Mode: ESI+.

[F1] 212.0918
197.081:17
179.070:14
172.097:56
155.070:11 (C8H11O3+ loss of C2H3NO)
151.074:22 (C9H11O2+ loss of CH3NO2)
137.060:33 (C8H9O2+ loss of C2H5NO2)
127.039:10 (C6H7O3+ loss of C4H7NO)
113.023:41 (C5H5O3+ loss of C5H9NO)
111.081:8 (C7H11O+)
111.044:10 (C6H7O2+)
109.065:37 (C7H9O+)
101.023:11 (C4H5O3+)
97.065:8 (C6H9O+)
95.049:11 (C6H7O+)
85.065:100 (C5H9O+)
85.028:17 (C4H5O2+)
83.049:11 (C5H7O+)
81.070:11 (C6H9+)
70.065:12 (C4H8N+)
67.054:61 (C5H7+)
57.070:37 (C4H9+)
57.034:8 (C3H5O+)
Identity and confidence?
Composition C10H14NO4+; not identified further. Observed at 0.9 min.

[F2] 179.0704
179.070:100 (precursor)
162.054:28
161.060:65 (C10H9O2+ loss of H2O)
152.070:14
151.075:30 (C9H11O2+ loss of CO)
137.060:46 (C8H9O2+ loss of C2H2O)
135.044:27 (C8H7O2+ loss of C2H4O)
134.060:20
133.065:72 (C9H9O+ loss of CH2O2)
120.044:12
119.049:48 (C8H7O+ loss of C2H4O2)
111.044:11 (C6H7O2+ loss of C4H4O)
109.065:61 (C7H9O+ loss of C3H2O2)
109.029:12 (C6H5O2+ loss of C4H6O)
107.049:15 (C7H7O+ loss of C3H4O2)
105.070:51 (C8H9+ loss of C2H2O3)
95.049:51 (C6H7O+ loss of C4H4O2)
95.013:13 (C5H3O2+ loss of C5H8O)
91.054:15 (C7H7+ loss of C3H4O3)
83.049:11 (C5H7O+ loss of C5H4O2)
81.070:16 (C6H9+ loss of C4H2O3)
79.054:11 (C6H7+)
Annotation?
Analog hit: 2-(hydroxymethyl)benzoic acid | O=C(O)c1ccccc1CO | [M+H]+ | delta +26.0157 | +C2H2. That gives C10H10O3 ([M+H]+). The link is tentative. Observed at 0.9 min.

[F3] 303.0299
285.019:53 (C12H11Cl2N2O2+ loss of H2O)
274.023:7
273.019:100 (C11H11Cl2N2O2+ loss of CH2O)
258.008:6 (C11H10Cl2NO2+ loss of CH3NO)
255.009:17 (C11H9Cl2N2O+ loss of CH4O2)
219.032:23 (C11H8ClN2O+ loss of CH5ClO2)
206.037:16 (C11H9ClNO+ loss of CH4ClNO2)
185.071:7 (C11H9N2O+)
176.071:16 (C10H10NO2+)
175.087:16 (C10H11N2O+)
173.071:9 (C10H9N2O+)
163.087:25 (C9H11N2O+)
162.079:12 (C9H10N2O+•)
158.060:27 (C10H8NO+)
146.060:22 (C9H8NO+)
143.073:7
134.060:6 (C8H8NO+)
130.065:17 (C9H8N+)
119.049:6 (C8H7O+)
118.065:21 (C8H8N+)
113.060:13 (C6H9O2+)
70.065:8 (C4H8N+)
Identity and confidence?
C12H13Cl2N2O3+; most likely C12H12Cl2N2O3 as [M+H]+. No structure assigned. Observed at 0.9 min.

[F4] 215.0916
215.092:11 (precursor)
197.081:22 (C10H13O4+ loss of H2O)
179.070:18 (C10H11O3+ loss of 2 H2O)
172.097:25
155.070:15 (C8H11O3+ loss of C2H4O2)
151.075:18 (C9H11O2+ loss of CH2O2 + H2O)
137.060:45 (C8H9O2+ loss of C2H6O3)
113.023:39 (C5H5O3+)
111.080:11 (C7H11O+)
111.044:11 (C6H7O2+)
109.065:66 (C7H9O+)
101.023:21 (C4H5O3+)
97.065:14 (C6H9O+)
95.049:17 (C6H7O+)
85.065:100 (C5H9O+)
85.028:18 (C4H5O2+)
83.049:15 (C5H7O+)
81.070:18 (C6H9+)
71.013:8 (C3H3O2+)
67.054:63 (C5H7+)
57.070:35 (C4H9+)
57.034:11 (C3H5O+)
Identity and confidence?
C10H15O5+; most likely C10H14O5 as [M+H]+. No structure assigned. Observed at 0.9 min.
Possible structures for C10H14O5 [M+H]+ (probability): Decarestrictine B, CC1CC2OC2C(O)CC(=O)CC(=O)O1 (0.20) | not listed (0.80)

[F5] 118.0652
118.065:40 (precursor)
100.112:3
100.076:4
100.039:3
95.049:13
91.054:100 (C7H7+ loss of HCN)
72.081:41
72.044:3
71.049:5
69.034:3
65.039:3
58.065:4
57.070:3
57.034:6
55.055:7
53.039:5 (C4H5+ loss of C4H3N)
Annotation?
Composition C8H8N+; not identified further. Observed at 1.0 min.

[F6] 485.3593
485.359:76 (precursor)
385.271:10 (C20H37N2O5+)
302.196:15 (C15H28NO5+)
237.074:24
202.107:9 (C9H16NO4+)
184.170:44 (C11H22NO+)
128.107:7 (C7H14NO+)
123.117:8 (C9H15+)
103.095:4
102.091:100 (C5H12NO+)
84.081:7 (C5H10N+)
What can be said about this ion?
C26H49N2O6+; most likely C26H48N2O6 as [M+H]+. No structure assigned. Observed at 1.0 min.
Possible structures for C26H48N2O6 [M+H]+ (probability): CC1(C)CC(OC(=O)CCC(=O)OC2CC(C)(C)N(CCO)C(C)(C)C2)CC(C)(C)N1CCO (0.49) | CCON1C(C)(C)CC(OC(=O)CCC(=O)OC2CC(C)(C)N(OCC)C(C)(C)C2)CC1(C)C (0.05) | not listed (0.46)

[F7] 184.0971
184.097:100 (precursor)
167.106:5
167.070:21 (C9H11O3+ loss of NH3)
166.086:14 (C9H12NO2+ loss of H2O)
157.086:5 (C8H13O3+ loss of HCN)
142.086:4 (C7H12NO2+ loss of C2H2O)
139.075:35 (C8H11O2+ loss of CH3NO)
125.096:4 (C8H13O+ loss of CHNO2)
125.060:27 (C7H9O2+ loss of C2H5NO)
124.039:5 (C6H6NO2+ loss of C3H8O)
123.080:4 (C8H11O+ loss of CH3NO2)
122.060:23 (C7H8NO+ loss of C2H6O2)
121.101:8
113.023:14 (C5H5O3+ loss of C4H9N)
107.086:4 (C8H11+ loss of CH3NO3)
97.065:4 (C6H9O+ loss of C3H5NO2)
93.070:4 (C7H9+ loss of C2H5NO3)
85.028:14 (C4H5O2+ loss of C5H9NO)
83.049:6 (C5H7O+)
81.070:9 (C6H9+)
80.050:11 (C5H6N+)
70.065:13 (C4H8N+)
What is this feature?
Composition C9H14NO3+; not identified further. Observed at 1.0 min.

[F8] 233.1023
233.102:9 (precursor)
215.091:48 (C10H15O5+ loss of H2O)
197.081:100 (C10H13O4+ loss of 2 H2O)
179.070:39 (C10H11O3+ loss of 3 H2O)
173.045:11 (C7H9O5+ loss of C3H8O)
169.086:19 (C9H13O3+ loss of CH2O2 + H2O)
151.075:42 (C9H11O2+ loss of CH6O4)
137.060:45 (C8H9O2+ loss of C2H8O4)
133.065:10 (C9H9O+)
123.080:11 (C8H11O+)
113.060:21 (C6H9O2+)
113.023:17 (C5H5O3+)
109.065:54 (C7H9O+)
101.023:22 (C4H5O3+)
97.065:17 (C6H9O+)
95.049:15 (C6H7O+)
85.065:20 (C5H9O+)
85.028:9 (C4H5O2+)
83.049:10 (C5H7O+)
81.034:12 (C5H5O+)
70.065:16
67.054:11 (C5H7+)
Annotation?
Ion C10H17O6+; neutral C10H16O6, RDBE 3; structure open. Observed at 1.0 min.

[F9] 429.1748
412.285:10
215.092:12 (C10H15O5+)
214.108:17
197.081:100 (C10H13O4+)
179.070:41 (C10H11O3+)
173.044:17 (C7H9O5+)
161.060:9 (C10H9O2+)
151.075:33 (C9H11O2+)
137.060:17 (C8H9O2+)
133.065:15 (C9H9O+)
123.081:11 (C8H11O+)
119.049:13 (C8H7O+)
113.060:12 (C6H9O2+)
109.065:24 (C7H9O+)
105.070:9 (C8H9+)
97.065:13 (C6H9O+)
95.049:22 (C6H7O+)
85.065:16 (C5H9O+)
85.028:10 (C4H5O2+)
83.049:11 (C5H7O+)
81.070:9 (C6H9+)
67.054:9 (C5H7+)
Annotation?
Composition C20H29O10+; not identified further. Observed at 1.0 min.

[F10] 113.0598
113.060:100 (precursor)
108.958:3
96.081:7
96.008:9
95.086:4
95.049:28 (C6H7O+ loss of H2O)
95.013:5
90.948:11
85.065:22 (C5H9O+ loss of CO)
85.028:12 (C4H5O2+ loss of C2H4)
79.054:5
72.937:17
72.081:4
71.049:15 (C4H7O+ loss of C2H2O)
71.013:6 (C3H3O2+ loss of C3H6)
70.065:3
70.029:14
69.070:5 (C5H9+ loss of CO2)
69.034:46 (C4H5O+ loss of C2H4O)
68.050:9
67.054:33 (C5H7+ loss of CH2O2)
57.034:28 (C3H5O+ loss of C3H4O)
Best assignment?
Composition C6H9O2+; not identified further. May be an in-source fragment. Observed at 1.0 min.

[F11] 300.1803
300.180:28 (precursor)
283.174:6
282.170:74 (C15H24NO4+ loss of H2O)
272.081:5
264.159:14 (C15H22NO3+ loss of 2 H2O)
259.059:5
240.102:12
229.155:7
197.117:32 (C11H17O3+)
194.081:5
179.106:5 (C11H15O2+)
159.102:6 (C8H15O3+)
141.091:39 (C8H13O2+)
123.081:9 (C8H11O+)
114.055:5
95.086:26 (C7H11+)
88.076:5 (C4H10NO+)
86.060:100 (C4H8NO+)
83.086:5
81.070:6 (C6H9+)
70.065:41 (C4H8N+)
69.070:4 (C5H9+)
What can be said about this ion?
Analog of *N1C=CCC1 with * = one 11:1;O3 acyl chain; mass difference +15.9949, +O. So [M+H]+ of C15H25NO5. The formula is firmer than the structure. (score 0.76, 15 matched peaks). Observed at 1.0 min.

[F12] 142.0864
142.086:48 (precursor)
97.084:4
96.081:100 (C6H10N+ loss of CH2O2)
70.065:21 (C4H8N+ loss of C3H4O2)
Best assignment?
Composition C7H12NO2+; not identified further. Observed at 1.0 min.

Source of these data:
Study organism: Alternaria
MS platform: Q Exactive
Material: fungal culture extract
Time: 3 weeks
Method: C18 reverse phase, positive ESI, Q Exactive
Extract: ethyl acetate
Study: Chemical and Genetic Fungal Diversity
Keywords: LCMS, ALTERNARIA
